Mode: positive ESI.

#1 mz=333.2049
{"productMz": [67.0541,81.0697,84.9595,95.0854,105.0696,107.0855,109.1010,121.0646,121.1008,123.1164,134.0596,153.1271,167.1063,168.1098,176.0701,182.1172,188.0701,196.0786,218.0811,269.0691,270.0417,279.2314,287.0810,288.0520,292.0858,293.0576,311.0682,333.2030], "int": [3.4,6.2,7.6,4.6,9.2,3.1,3.8,3.5,3.3,3.7,5.2,5.3,100.0,5.6,6.5,3.7,8.8,3.6,3.2,17.0,18.1,4.2,3.2,20.4,3.9,29.2,8.1,15.6], "ann": ["","C6H9+","","C7H11+","C8H9+","","","","","","","C10H17O+","C10H15O2+","","","","","","","","","","","","","","","C20H29O4+ precursor"]}
Ion formula C20H29O4+; adduct and structure open. Estimated probability 0.99. Retention 4.8 min.

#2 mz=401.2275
{"productMz": [69.0698,81.0697,93.0697,95.0854,105.0697,107.0853,109.1011,110.0597,112.0754,119.0854,121.0645,121.1010,123.1164,133.1010,135.1164,145.1008,147.1165,154.0859,157.1014,159.1164,161.1323,167.1062,171.1161,177.0520,177.0891,182.1173,185.1322,195.0958,199.1478,201.1634,203.1180,247.1663,248.1697,365.2471,383.2589,401.2281], "int": [3.7,6.8,6.1,8.8,12.4,8.6,5.5,3.1,3.0,4.9,5.0,8.1,3.2,5.7,6.9,5.9,5.5,3.3,3.0,6.2,4.0,4.8,2.9,5.8,3.1,3.9,2.9,3.7,3.4,9.7,9.5,68.6,6.3,9.0,12.1,100.0], "ann": ["C5H9+","C6H9+","C7H9+","C7H11+","C8H9+","C8H11+","C8H13+","","","C9H11+","C8H9O+","C9H13+","C9H15+","C10H13+","C10H15+","C11H13+","C11H15+","","C12H13+","C12H15+","C12H17+","C10H15O2+","C13H15+","C8H10NaO3+","C9H14NaO2+","","C14H17+","","C15H19+","C15H21+","","C14H24NaO2+","","","","C22H34NaO5+ precursor"]}
Likely formula C22H34O5 ([M+Na]+, ion C22H34NaO5+). Estimated probability 0.94. Retention 4.8 min.

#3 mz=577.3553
{"productMz": [100.1119,184.1329,212.1276,234.1095,251.1360,252.1199,319.1980,365.2035,366.2069,376.2194,430.3027,431.3058,474.2926,475.2959,492.3031,493.3070,577.3556], "int": [11.6,3.9,6.8,3.7,12.2,18.6,5.6,100.0,9.5,16.3,17.5,3.2,95.9,13.3,21.4,3.2,35.6], "ann": ["C6H14N+","","C11H18NO3+","","C11H20N2NaO3+","C11H19NNaO4+","","","","C18H31N3NaO4+","C23H41N3NaO3+","","C24H41N3NaO5+","","C24H43N3NaO6+ (C4H7NO lost)","","C28H50N4NaO7+ precursor"]}
Likely formula C28H50N4O7 ([M+Na]+, ion C28H50N4NaO7+). Estimated probability 0.94. Retention 4.8 min.

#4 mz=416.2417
{"productMz": [112.0754,121.0645,122.0678,188.0549,278.1743,398.2313,416.2419], "int": [7.9,100.0,5.6,3.1,5.2,14.3,27.8], "ann": ["C6H10NO+","C8H9O+","","","C16H24NO3+","C24H32NO4+ (H2O lost)","C24H34NO5+ precursor"]}
Ion formula C24H34NO5+; adduct and structure open. Estimated probability 0.99. Retention 4.9 min.

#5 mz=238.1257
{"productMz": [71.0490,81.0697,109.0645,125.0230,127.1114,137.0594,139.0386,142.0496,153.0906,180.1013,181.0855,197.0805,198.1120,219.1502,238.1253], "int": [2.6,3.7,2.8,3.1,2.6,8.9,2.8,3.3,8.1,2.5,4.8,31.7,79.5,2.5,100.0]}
Unassigned. Retention 4.8 min.

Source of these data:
Sample origin: Alternaria
Acquired on: Q Exactive
Run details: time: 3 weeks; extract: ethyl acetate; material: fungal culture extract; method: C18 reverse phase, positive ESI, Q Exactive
Title: Chemical and Genetic Fungal Diversity
Keywords: LCMS, ALTERNARIA
Repository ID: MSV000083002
